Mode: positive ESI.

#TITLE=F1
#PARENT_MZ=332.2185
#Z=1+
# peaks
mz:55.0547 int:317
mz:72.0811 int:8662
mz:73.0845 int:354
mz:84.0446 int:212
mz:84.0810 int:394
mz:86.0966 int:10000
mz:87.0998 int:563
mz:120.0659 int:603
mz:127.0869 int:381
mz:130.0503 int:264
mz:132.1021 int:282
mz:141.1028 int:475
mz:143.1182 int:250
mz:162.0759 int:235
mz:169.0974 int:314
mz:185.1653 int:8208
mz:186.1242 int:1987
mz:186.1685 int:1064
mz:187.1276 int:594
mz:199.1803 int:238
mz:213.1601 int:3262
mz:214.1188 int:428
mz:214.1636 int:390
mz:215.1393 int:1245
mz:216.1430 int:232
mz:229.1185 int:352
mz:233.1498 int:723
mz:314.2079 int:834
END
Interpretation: Ion C15H30N3O5+, likely [M+H]+ of C15H29N3O5; structure open. tR 0.8 min.
Possible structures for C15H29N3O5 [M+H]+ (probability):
Leu-Val-Thr, CC(C)CC(N)C(=O)NC(C(=O)NC(C(=O)O)C(C)O)C(C)C, p=0.09
Ile-Val-Thr, CCC(C)C(N)C(=O)NC(C(=O)NC(C(=O)O)C(C)O)C(C)C, p=0.03
other, p=0.88
Fragment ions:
314.2079: C15H28N3O4+
233.1498: C10H21N2O4+
215.1393: C10H19N2O3+
214.1188: C9H16N3O3+
213.1601: C11H21N2O2+
186.1242: C8H16N3O2+
185.1653: C10H21N2O+
141.1028: C7H13N2O+
120.0659: C4H10NO3+
86.0966: C5H12N+
72.0811: C4H10N+

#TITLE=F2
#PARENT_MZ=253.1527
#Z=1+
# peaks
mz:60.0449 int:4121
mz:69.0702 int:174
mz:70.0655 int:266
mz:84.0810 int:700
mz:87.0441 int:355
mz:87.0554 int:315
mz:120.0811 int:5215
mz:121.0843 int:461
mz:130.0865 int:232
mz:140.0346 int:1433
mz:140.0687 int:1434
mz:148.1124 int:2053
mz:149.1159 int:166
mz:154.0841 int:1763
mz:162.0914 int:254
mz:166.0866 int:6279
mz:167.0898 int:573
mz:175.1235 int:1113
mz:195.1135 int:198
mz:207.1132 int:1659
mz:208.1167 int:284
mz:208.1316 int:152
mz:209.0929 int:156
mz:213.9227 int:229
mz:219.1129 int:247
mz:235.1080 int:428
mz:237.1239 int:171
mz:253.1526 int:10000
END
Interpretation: Ion C11H22N2NaO3+, likely [M+Na]+ of C11H22N2O3; structure open. Class: Carboxylic acids and derivatives. tR 0.9 min.
Possible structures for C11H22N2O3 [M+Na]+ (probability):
ValylIsoleucine, CCC(C)C(NC(=O)C(N)C(C)C)C(=O)O, p=0.05
Valylleucine, CC(C)CC(NC(=O)C(N)C(C)C)C(=O)O, p=0.04
H-Ile-Val-OH, CCC(C)C(N)C(=O)NC(C(=O)O)C(C)C, p=0.03
Leucylvaline, CC(C)CC(N)C(=O)NC(C(=O)O)C(C)C, p=0.03
other, p=0.85
Fragment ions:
253.1526: C11H22N2NaO3+ precursor
175.1235: C11H15N2+
166.0866: C9H12NO2+
162.0914: C10H12NO+
154.0841: C6H13NNaO2+
148.1124: C10H14N+
140.0687: C5H11NNaO2+
120.0811: C8H10N+
87.0554: C3H7N2O+
87.0441: C4H7O2+
84.0810: C5H10N+
70.0655: C4H8N+
60.0449: C2H6NO+

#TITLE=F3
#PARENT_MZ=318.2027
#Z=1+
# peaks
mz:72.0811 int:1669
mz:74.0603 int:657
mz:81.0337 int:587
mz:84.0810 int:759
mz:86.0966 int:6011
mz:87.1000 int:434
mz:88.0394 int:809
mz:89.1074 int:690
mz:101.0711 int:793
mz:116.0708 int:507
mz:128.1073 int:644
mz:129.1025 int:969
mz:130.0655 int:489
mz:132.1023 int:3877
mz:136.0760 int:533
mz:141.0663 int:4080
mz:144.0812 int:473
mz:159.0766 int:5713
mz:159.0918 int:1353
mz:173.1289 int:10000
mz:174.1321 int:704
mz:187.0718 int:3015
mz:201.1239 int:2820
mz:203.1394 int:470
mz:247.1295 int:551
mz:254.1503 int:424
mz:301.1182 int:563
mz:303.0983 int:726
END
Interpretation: Ion C14H28N3O5+, likely [M+H]+ of C14H27N3O5; structure open. Class: Polypeptides. tR 0.9 min.
Possible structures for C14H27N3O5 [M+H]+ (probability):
Thr-Val-Val, CC(C)C(NC(=O)C(NC(=O)C(N)C(C)O)C(C)C)C(=O)O, p=0.15
Ser-Leu-Val, CC(C)CC(NC(=O)C(N)CO)C(=O)NC(C(=O)O)C(C)C, p=0.03
other, p=0.82
Fragment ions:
254.1503: C12H20N3O3+
247.1295: C10H19N2O5+
203.1394: C9H19N2O3+
201.1239: C9H17N2O3+
187.0718: C7H11N2O4+
173.1289: C8H17N2O2+
159.0918: C10H11N2+
159.0766: C6H11N2O3+
144.0812: C10H10N+
141.0663: C6H9N2O2+
136.0760: C8H10NO+
132.1023: C6H14NO2+
130.0655: C9H8N+
129.1025: C6H13N2O+
128.1073: C7H14NO+
116.0708: C5H10NO2+
101.0711: C4H9N2O+
89.1074: C4H13N2+
88.0394: C3H6NO2+
86.0966: C5H12N+
84.0810: C5H10N+
81.0337: C5H5O+
74.0603: C3H8NO+
72.0811: C4H10N+

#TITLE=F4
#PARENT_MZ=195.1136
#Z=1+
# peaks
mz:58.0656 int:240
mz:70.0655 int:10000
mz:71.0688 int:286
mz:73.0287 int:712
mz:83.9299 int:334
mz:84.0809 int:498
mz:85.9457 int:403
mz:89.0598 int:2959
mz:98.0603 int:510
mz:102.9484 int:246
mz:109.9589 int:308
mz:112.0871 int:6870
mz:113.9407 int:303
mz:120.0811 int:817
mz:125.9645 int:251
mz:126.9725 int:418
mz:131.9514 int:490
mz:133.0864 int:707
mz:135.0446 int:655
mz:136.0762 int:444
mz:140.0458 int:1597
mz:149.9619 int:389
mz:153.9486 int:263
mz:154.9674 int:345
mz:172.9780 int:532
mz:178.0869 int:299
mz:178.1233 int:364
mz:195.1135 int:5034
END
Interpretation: Ion C10H15N2O2+, likely [M+H]+ of C10H14N2O2; structure open. Class: Carboxylic acids and derivatives. tR 0.9 min.
Possible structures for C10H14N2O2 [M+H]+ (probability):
O=C1C2CCCN2C(=O)C2CCCN12, p=0.50
C=CCC1NC(=O)C2CCCN2C1=O, p=0.04
O=C1NC2(CCC2)C(=O)N2CCCC12, p=0.03
other, p=0.43
Fragment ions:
195.1135: C10H15N2O2+ precursor
136.0762: C8H10NO+
135.0446: C8H7O2+
120.0811: C8H10N+
98.0603: C5H8NO+
84.0809: C5H10N+
73.0287: C3H5O2+
70.0655: C4H8N+

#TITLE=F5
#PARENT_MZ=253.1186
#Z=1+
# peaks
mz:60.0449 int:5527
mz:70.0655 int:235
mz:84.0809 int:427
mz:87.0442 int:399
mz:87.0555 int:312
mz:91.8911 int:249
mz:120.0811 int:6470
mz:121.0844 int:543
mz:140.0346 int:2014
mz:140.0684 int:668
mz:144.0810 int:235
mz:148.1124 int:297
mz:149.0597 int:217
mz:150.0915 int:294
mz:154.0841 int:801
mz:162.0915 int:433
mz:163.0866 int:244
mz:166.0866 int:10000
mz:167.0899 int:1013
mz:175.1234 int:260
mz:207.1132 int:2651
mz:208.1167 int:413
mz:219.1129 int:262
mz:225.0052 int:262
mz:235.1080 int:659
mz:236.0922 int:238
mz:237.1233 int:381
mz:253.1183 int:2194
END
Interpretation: Level 2: Ser-phe | C12H16N2O4 | [M+H]+ | NC(CO)C(=O)NC(Cc1ccccc1)C(=O)O. Compound class: Organic acids and derivatives / Carboxylic acids and derivatives. tR 0.9 min.
Fragment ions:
253.1183: C12H17N2O4+ precursor
235.1080: C12H15N2O3+
207.1132: C11H15N2O2+
166.0866: C9H12NO2+
162.0915: C10H12NO+
150.0915: C9H12NO+
149.0597: C9H9O2+
144.0810: C10H10N+
120.0811: C8H10N+ phenylalanine immonium
87.0555: C3H7N2O+
84.0809: C5H10N+
70.0655: C4H8N+
60.0449: C2H6NO+

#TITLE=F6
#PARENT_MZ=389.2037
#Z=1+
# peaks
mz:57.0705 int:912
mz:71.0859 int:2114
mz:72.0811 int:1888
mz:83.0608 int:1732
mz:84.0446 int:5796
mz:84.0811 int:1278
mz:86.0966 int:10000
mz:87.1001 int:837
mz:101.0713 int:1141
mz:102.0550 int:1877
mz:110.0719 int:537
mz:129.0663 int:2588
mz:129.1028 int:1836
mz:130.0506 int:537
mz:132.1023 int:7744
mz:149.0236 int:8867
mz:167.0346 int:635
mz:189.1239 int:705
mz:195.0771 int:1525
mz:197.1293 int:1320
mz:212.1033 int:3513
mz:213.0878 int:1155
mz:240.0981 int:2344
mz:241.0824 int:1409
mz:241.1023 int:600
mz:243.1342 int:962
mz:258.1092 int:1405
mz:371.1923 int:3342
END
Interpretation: Ion C16H29N4O7+, likely [M+H]+ of C16H28N4O7; structure open. tR 0.9 min.
Possible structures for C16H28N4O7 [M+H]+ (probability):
Glu-Gln-Leu, CC(C)CC(NC(=O)C(CCC(N)=O)NC(=O)C(N)CCC(=O)O)C(=O)O, p=0.18
Gln-Glu-Leu, CC(C)CC(NC(=O)C(CCC(=O)O)NC(=O)C(N)CCC(N)=O)C(=O)O, p=0.06
Glu-Gln-Ile, CCC(C)C(NC(=O)C(CCC(N)=O)NC(=O)C(N)CCC(=O)O)C(=O)O, p=0.04
other, p=0.72
Fragment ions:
371.1923: C16H27N4O6+
258.1092: C10H16N3O5+
243.1342: C11H19N2O4+
241.0824: C10H13N2O5+
240.0981: C10H14N3O4+
213.0878: C9H13N2O4+
212.1033: C9H14N3O3+
197.1293: C10H17N2O2+
195.0771: C9H11N2O3+
189.1239: C8H17N2O3+
149.0236: C8H5O3+
132.1023: C6H14NO2+
130.0506: C5H8NO3+
129.1028: C6H13N2O+
129.0663: C5H9N2O2+
110.0719: C5H8N3+
102.0550: C4H8NO2+
101.0713: C4H9N2O+
86.0966: C5H12N+
84.0811: C5H10N+
84.0446: C4H6NO+
83.0608: C4H7N2+
72.0811: C4H10N+
71.0859: C5H11+
57.0705: C4H9+

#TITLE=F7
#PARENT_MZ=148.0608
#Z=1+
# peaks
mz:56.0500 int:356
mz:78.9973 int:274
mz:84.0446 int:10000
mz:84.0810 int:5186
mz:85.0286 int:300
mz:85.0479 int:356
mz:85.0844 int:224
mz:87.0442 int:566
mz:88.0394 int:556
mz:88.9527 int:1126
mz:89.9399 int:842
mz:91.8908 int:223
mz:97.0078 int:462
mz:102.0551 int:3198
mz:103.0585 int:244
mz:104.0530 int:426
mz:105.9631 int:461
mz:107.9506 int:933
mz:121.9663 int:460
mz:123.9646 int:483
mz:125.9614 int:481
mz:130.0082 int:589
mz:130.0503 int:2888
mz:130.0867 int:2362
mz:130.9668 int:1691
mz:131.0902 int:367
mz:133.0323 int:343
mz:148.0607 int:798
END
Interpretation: [M+H]+ of C5H9NO4: glutamic acid, NC(CCC(=O)O)C(=O)O. Class: Carboxylic acids and derivatives. tR 0.9 min.
Possible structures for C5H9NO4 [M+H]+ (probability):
glutamic acid, NC(CCC(=O)O)C(=O)O, p=0.95
other, p=0.05
Fragment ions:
148.0607: C5H10NO4+ precursor
130.0503: C5H8NO3+
102.0551: C4H8NO2+
88.0394: C3H6NO2+
87.0442: C4H7O2+
84.0446: C4H6NO+

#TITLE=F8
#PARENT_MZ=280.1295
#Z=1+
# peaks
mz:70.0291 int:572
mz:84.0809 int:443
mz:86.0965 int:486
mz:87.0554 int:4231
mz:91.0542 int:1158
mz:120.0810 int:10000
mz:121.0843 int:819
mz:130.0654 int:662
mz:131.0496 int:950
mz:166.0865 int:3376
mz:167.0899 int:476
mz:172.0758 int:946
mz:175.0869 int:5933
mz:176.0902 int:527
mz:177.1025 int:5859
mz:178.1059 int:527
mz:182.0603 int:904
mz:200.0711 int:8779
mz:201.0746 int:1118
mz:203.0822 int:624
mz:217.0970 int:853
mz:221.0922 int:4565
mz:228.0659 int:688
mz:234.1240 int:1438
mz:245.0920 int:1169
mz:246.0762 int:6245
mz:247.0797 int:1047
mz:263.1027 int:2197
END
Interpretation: [M+H]+ of asparaginyl-phenylalanine (C13H17N3O4); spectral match. NC(=O)CC(N)C(=O)NC(Cc1ccccc1)C(=O)O. (Organic acids and derivatives > Carboxylic acids and derivatives). tR 0.9 min.
Fragment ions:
263.1027: C13H15N2O4+
245.0920: C13H13N2O3+
234.1240: C12H16N3O2+
221.0922: C11H13N2O3+
217.0970: C12H13N2O2+
203.0822: C11H11N2O2+
200.0711: C12H10NO2+
182.0603: C12H8NO+
177.1025: C10H13N2O+
175.0869: C10H11N2O+
172.0758: C11H10NO+
166.0865: C9H12NO2+
131.0496: C9H7O+
130.0654: C9H8N+
120.0810: C8H10N+ phenylalanine immonium
91.0542: C7H7+ benzyl/tropylium
87.0554: C3H7N2O+
86.0965: C5H12N+
84.0809: C5H10N+
70.0291: C3H4NO+

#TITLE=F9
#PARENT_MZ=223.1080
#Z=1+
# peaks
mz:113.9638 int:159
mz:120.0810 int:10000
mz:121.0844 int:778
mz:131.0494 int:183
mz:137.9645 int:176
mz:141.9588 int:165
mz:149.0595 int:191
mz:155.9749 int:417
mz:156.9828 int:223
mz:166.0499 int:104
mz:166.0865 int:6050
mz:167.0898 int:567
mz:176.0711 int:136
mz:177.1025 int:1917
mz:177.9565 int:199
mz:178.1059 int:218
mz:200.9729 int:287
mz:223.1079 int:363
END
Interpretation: Neutral formula C11H14N2O3 ([M+H]+); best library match Glycyl-L-phenylalanine, SMILES NCC(=O)NC(Cc1ccccc1)C(=O)O. Belongs to Organic acids and derivatives > Carboxylic acids and derivatives. tR 1.0 min.
Fragment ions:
223.1079: C11H15N2O3+ precursor
177.1025: C10H13N2O+
166.0865: C9H12NO2+
149.0595: C9H9O2+
131.0494: C9H7O+
120.0810: C8H10N+ phenylalanine immonium

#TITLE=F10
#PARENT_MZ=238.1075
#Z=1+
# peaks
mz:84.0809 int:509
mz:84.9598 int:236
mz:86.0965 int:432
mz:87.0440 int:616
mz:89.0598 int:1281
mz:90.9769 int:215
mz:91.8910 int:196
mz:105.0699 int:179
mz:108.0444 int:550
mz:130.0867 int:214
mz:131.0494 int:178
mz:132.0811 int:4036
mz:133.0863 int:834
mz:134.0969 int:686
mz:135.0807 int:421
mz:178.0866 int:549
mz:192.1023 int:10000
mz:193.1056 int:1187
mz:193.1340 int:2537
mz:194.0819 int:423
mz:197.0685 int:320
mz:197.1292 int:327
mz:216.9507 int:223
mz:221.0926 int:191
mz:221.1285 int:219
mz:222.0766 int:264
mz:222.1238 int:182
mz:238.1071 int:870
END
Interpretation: The ion is C12H16NO4+. Class: Carboxylic acids and derivatives. tR 1.0 min.
Fragment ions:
238.1071: C12H16NO4+ precursor
194.0819: C10H12NO3+
192.1023: C11H14NO2+
178.0866: C10H12NO2+
135.0807: C9H11O+
134.0969: C9H12N+
132.0811: C9H10N+
108.0444: C6H6NO+
89.0598: C4H9O2+
87.0440: C4H7O2+
86.0965: C5H12N+
84.0809: C5H10N+

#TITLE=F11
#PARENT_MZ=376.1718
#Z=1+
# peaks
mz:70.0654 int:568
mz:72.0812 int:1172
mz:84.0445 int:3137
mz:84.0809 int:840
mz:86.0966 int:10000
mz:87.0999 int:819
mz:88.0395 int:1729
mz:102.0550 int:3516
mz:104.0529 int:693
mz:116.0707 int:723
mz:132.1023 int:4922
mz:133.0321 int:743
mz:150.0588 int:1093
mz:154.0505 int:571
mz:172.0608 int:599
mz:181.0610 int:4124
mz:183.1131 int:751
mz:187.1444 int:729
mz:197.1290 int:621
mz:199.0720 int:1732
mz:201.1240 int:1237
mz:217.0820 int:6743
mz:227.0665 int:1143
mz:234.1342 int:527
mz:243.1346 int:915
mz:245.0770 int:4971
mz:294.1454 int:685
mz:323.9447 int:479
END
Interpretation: Ion C15H26N3O8+, likely [M+H]+ of C15H25N3O8; structure open. Class: Polypeptides. tR 1.0 min.
Possible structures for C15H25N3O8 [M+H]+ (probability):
Asp-Glu-Leu, CC(C)CC(NC(=O)C(CCC(=O)O)NC(=O)C(N)CC(=O)O)C(=O)O, p=0.10
Asp-Glu-Ile, CCC(C)C(NC(=O)C(CCC(=O)O)NC(=O)C(N)CC(=O)O)C(=O)O, p=0.07
Glu-Asp-Ile, CCC(C)C(NC(=O)C(CC(=O)O)NC(=O)C(N)CCC(=O)O)C(=O)O, p=0.04
other, p=0.79
Fragment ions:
294.1454: C14H20N3O4+
245.0770: C9H13N2O6+
243.1346: C11H19N2O4+
234.1342: C10H20NO5+
227.0665: C9H11N2O5+
217.0820: C8H13N2O5+
201.1240: C9H17N2O3+
199.0720: C8H11N2O4+
197.1290: C10H17N2O2+
187.1444: C9H19N2O2+
183.1131: C9H15N2O2+
181.0610: C8H9N2O3+
172.0608: C7H10NO4+
154.0505: C7H8NO3+
132.1023: C6H14NO2+
116.0707: C5H10NO2+
102.0550: C4H8NO2+
88.0395: C3H6NO2+
86.0966: C5H12N+
84.0809: C5H10N+
84.0445: C4H6NO+
72.0812: C4H10N+
70.0654: C4H8N+

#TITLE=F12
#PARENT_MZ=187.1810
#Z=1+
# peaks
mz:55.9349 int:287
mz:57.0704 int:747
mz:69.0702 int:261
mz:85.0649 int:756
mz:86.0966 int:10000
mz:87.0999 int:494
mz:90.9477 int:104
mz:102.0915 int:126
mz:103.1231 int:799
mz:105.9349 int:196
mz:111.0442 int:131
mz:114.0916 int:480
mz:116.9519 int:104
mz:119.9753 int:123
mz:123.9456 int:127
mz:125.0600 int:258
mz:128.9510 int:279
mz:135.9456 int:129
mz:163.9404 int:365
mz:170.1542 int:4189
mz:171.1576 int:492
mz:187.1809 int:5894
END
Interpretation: Ion C10H23N2O+, likely [M+H]+ of C10H22N2O; structure open. tR 1.0 min.
Possible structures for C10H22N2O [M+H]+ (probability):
C5:0 Cadaverine, CCCCC(=O)NCCCCCN (in silico), p=0.06
N-(5-aminopentyl)-3-methylbutanamide, CC(C)CC(=O)NCCCCCN (in silico), p=0.05
other, p=0.89
Fragment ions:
187.1809: C10H23N2O+ precursor
170.1542: C10H20NO+
114.0916: C6H12NO+
103.1231: C5H15N2+
86.0966: C5H12N+
85.0649: C5H9O+
57.0704: C4H9+

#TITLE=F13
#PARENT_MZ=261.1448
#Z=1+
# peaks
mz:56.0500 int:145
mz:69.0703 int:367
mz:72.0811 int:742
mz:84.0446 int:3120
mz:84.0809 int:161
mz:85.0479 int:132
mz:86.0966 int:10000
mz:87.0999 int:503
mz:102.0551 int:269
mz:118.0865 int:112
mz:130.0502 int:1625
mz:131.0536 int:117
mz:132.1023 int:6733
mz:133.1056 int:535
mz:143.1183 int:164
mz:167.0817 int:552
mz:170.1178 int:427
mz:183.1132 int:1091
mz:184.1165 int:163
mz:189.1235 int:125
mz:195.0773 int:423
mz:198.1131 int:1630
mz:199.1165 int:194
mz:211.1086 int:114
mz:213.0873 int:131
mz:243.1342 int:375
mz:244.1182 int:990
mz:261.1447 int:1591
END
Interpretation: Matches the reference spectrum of gamma-Glutamylleucine. Formula C11H20N2O5, ion [M+H]+, structure CC(C)CC(NC(=O)CCC(N)C(=O)O)C(=O)O. A positional isomer or stereoisomer could give the same spectrum. Belongs to Carboxylic acids and derivatives. tR 1.0 min.
Fragment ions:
261.1447: C11H21N2O5+ precursor
244.1182: C11H18NO5+
243.1342: C11H19N2O4+
198.1131: C10H16NO3+
170.1178: C9H16NO2+
132.1023: C6H14NO2+
130.0502: C5H8NO3+
102.0551: C4H8NO2+
86.0966: C5H12N+
84.0446: C4H6NO+
56.0500: C3H6N+

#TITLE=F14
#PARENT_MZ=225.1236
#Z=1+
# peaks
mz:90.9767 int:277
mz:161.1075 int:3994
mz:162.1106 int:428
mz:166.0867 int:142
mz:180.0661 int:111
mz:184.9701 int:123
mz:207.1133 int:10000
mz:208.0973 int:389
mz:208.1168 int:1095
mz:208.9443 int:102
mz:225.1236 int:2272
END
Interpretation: Ion C11H17N2O3+, likely [M+H]+ of C11H16N2O3; structure open. tR 1.0 min.
Fragment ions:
225.1236: C11H17N2O3+ precursor
207.1133: C11H15N2O2+
161.1075: C10H13N2+

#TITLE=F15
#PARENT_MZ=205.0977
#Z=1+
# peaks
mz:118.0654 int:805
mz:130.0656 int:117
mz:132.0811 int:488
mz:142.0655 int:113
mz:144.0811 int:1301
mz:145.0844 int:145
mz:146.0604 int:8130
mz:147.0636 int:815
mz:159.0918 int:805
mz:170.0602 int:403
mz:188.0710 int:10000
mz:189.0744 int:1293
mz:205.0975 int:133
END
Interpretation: Putatively Tryptophan (C11H12N2O2, [M+H]+): NC(Cc1c[nH]c2ccccc12)C(=O)O Ambiguous: O=C(O)CNCc1c[nH]c2ccccc12 fits too. Class: Organoheterocyclic compounds / Indoles and derivatives. tR 1.0 min.
Fragment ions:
205.0975: C11H13N2O2+ precursor
188.0710: C11H10NO2+
170.0602: C11H8NO+
159.0918: C10H11N2+
146.0604: C9H8NO+
144.0811: C10H10N+
142.0655: C10H8N+
132.0811: C9H10N+
130.0656: C9H8N+
118.0654: C8H8N+

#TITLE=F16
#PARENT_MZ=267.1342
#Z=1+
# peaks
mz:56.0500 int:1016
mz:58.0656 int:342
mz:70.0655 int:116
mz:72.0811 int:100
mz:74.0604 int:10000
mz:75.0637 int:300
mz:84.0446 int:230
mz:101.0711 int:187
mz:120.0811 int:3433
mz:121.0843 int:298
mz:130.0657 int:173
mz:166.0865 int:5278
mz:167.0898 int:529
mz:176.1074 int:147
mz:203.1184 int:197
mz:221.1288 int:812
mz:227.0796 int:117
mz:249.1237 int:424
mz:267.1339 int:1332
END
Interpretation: [M+H]+, C13H18N2O4, CC(O)C(N)C(=O)NC(Cc1ccccc1)C(=O)O, H-Thr-Phe-OH [level 2] Isomers are not excluded. Compound class: Carboxylic acids and derivatives. tR 1.1 min.
Fragment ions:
267.1339: C13H19N2O4+ precursor
249.1237: C13H17N2O3+
221.1288: C12H17N2O2+
203.1184: C12H15N2O+
176.1074: C11H14NO+
166.0865: C9H12NO2+
120.0811: C8H10N+ phenylalanine immonium
101.0711: C4H9N2O+
84.0446: C4H6NO+
74.0604: C3H8NO+
72.0811: C4H10N+
70.0655: C4H8N+
58.0656: C3H8N+
56.0500: C3H6N+

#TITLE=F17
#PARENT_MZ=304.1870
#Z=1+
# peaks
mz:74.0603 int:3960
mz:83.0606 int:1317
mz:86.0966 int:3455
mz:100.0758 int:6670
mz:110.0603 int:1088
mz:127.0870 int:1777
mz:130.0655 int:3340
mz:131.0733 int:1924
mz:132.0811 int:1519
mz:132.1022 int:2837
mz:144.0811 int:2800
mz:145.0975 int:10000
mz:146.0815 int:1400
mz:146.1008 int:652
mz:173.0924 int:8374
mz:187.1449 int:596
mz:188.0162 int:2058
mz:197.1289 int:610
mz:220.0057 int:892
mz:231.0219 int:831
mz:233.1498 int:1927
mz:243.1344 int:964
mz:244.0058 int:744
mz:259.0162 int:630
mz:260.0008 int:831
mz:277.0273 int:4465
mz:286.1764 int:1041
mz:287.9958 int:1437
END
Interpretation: Ion C13H26N3O5+, likely [M+H]+ of C13H25N3O5; structure open. tR 1.1 min.
Possible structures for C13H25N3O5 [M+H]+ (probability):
Ala-Thr-Leu, CC(C)CC(NC(=O)C(NC(=O)C(C)N)C(C)O)C(=O)O, p=0.08
Ala-Thr-Ile, CCC(C)C(NC(=O)C(NC(=O)C(C)N)C(C)O)C(=O)O, p=0.05
other, p=0.87
Fragment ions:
286.1764: C13H24N3O4+
243.1344: C11H19N2O4+
233.1498: C10H21N2O4+
197.1289: C10H17N2O2+
187.1449: C9H19N2O2+
173.0924: C7H13N2O3+
146.0815: C6H12NO3+
145.0975: C6H13N2O2+
144.0811: C10H10N+
132.1022: C6H14NO2+
132.0811: C9H10N+
131.0733: C9H9N+•
130.0655: C9H8N+
127.0870: C6H11N2O+
110.0603: C6H8NO+
100.0758: C5H10NO+
86.0966: C5H12N+
83.0606: C4H7N2+
74.0603: C3H8NO+

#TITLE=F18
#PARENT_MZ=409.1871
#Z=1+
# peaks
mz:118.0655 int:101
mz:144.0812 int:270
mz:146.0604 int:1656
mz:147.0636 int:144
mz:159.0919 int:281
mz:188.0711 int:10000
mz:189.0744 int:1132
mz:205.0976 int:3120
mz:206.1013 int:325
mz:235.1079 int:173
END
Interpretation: The ion is C22H25N4O4+. Class: Indoles and derivatives. tR 1.1 min.
Possible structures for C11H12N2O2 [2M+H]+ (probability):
Tryptophan, NC(Cc1c[nH]c2ccccc12)C(=O)O, p=0.30
other, p=0.70
Fragment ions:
205.0976: C11H13N2O2+
188.0711: C11H10NO2+
146.0604: C9H8NO+

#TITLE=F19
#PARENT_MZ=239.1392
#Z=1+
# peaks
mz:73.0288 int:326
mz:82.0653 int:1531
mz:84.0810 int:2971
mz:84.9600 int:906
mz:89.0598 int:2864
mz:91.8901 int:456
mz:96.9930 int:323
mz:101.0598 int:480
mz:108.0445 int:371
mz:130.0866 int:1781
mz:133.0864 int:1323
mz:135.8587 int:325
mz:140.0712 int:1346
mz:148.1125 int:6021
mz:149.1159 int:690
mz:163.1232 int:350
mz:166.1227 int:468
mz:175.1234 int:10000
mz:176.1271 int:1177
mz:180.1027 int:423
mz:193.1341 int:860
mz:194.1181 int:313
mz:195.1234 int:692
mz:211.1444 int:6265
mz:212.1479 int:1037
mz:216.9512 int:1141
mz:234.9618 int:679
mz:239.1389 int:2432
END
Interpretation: Tentative composition C12H19N2O3+. Class: Carboxylic acids and derivatives. tR 1.3 min.
Possible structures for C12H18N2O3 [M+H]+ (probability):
2-amino-6-(2-formyl-5-methylpyrrol-1-yl)hexanoic acid, Cc1ccc(C=O)n1CCCCC(N)C(=O)O (in silico), p=0.19
other, p=0.81
Fragment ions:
239.1389: C12H19N2O3+ precursor
211.1444: C11H19N2O2+
193.1341: C11H17N2O+
180.1027: C10H14NO2+
175.1234: C11H15N2+
166.1227: C10H16NO+
148.1125: C10H14N+
140.0712: C7H10NO2+
130.0866: C6H12NO2+
101.0598: C5H9O2+
84.0810: C5H10N+
82.0653: C5H8N+

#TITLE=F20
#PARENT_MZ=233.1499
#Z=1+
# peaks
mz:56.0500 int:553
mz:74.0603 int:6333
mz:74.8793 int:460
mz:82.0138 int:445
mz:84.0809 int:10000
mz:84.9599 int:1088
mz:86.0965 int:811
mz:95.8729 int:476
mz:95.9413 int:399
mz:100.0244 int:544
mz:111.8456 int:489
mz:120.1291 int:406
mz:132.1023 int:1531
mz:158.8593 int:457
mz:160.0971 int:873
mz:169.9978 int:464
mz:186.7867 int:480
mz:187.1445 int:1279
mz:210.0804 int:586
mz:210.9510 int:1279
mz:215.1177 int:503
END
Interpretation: Ion C10H21N2O4+, likely [M+H]+ of C10H20N2O4; structure open. Class: Carboxylic acids and derivatives. tR 1.4 min.
Fragment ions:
187.1445: C9H19N2O2+
160.0971: C7H14NO3+
132.1023: C6H14NO2+
86.0965: C5H12N+
84.0809: C5H10N+
74.0603: C3H8NO+
56.0500: C3H6N+

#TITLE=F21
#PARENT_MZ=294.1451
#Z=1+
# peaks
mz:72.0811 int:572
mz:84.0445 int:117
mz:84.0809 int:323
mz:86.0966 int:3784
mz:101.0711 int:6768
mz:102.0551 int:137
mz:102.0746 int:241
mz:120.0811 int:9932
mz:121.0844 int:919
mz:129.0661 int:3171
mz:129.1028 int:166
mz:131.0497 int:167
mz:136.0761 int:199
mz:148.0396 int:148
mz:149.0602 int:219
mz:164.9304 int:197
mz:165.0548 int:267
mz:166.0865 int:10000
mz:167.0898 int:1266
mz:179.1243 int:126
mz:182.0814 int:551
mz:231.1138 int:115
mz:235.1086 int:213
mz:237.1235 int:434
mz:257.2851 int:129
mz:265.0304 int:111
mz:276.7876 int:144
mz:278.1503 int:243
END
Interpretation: Ion C14H20N3O4+, likely [M+H]+ of C14H19N3O4; structure open. Class: Carboxylic acids and derivatives. tR 1.5 min.
Fragment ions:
237.1235: C12H17N2O3+
182.0814: C9H12NO3+
166.0865: C9H12NO2+
129.0661: C5H9N2O2+
120.0811: C8H10N+
101.0711: C4H9N2O+
86.0966: C5H12N+
72.0811: C4H10N+

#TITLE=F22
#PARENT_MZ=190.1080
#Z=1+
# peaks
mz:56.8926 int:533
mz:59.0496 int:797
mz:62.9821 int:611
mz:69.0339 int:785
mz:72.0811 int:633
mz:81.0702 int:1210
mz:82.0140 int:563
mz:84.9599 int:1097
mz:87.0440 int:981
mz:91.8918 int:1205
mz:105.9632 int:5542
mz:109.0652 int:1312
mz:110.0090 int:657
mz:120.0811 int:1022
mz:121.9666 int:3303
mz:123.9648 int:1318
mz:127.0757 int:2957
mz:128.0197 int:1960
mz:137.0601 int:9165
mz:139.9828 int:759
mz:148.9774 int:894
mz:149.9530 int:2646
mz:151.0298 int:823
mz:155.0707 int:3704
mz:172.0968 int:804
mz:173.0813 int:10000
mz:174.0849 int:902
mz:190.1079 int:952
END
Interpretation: Ion C8H16NO4+, likely [M+NH4]+ of C8H12O4; structure open. tR 1.5 min.
Fragment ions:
190.1079: C8H16NO4+ precursor
173.0813: C8H13O4+
172.0968: C8H14NO3+
155.0707: C8H11O3+
137.0601: C8H9O2+
127.0757: C7H11O2+
109.0652: C7H9O+
87.0440: C4H7O2+
81.0702: C6H9+
69.0339: C4H5O+
59.0496: C3H7O+

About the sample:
Sample origin: Homo sapiens
MS platform: Q Exactive
Study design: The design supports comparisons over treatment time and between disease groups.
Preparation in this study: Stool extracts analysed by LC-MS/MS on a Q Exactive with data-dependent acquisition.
Sample: clinical group: inflammatory bowel disease; material: feces; time: week 4
Study: Untargeted Metabolomics Samples UCSD
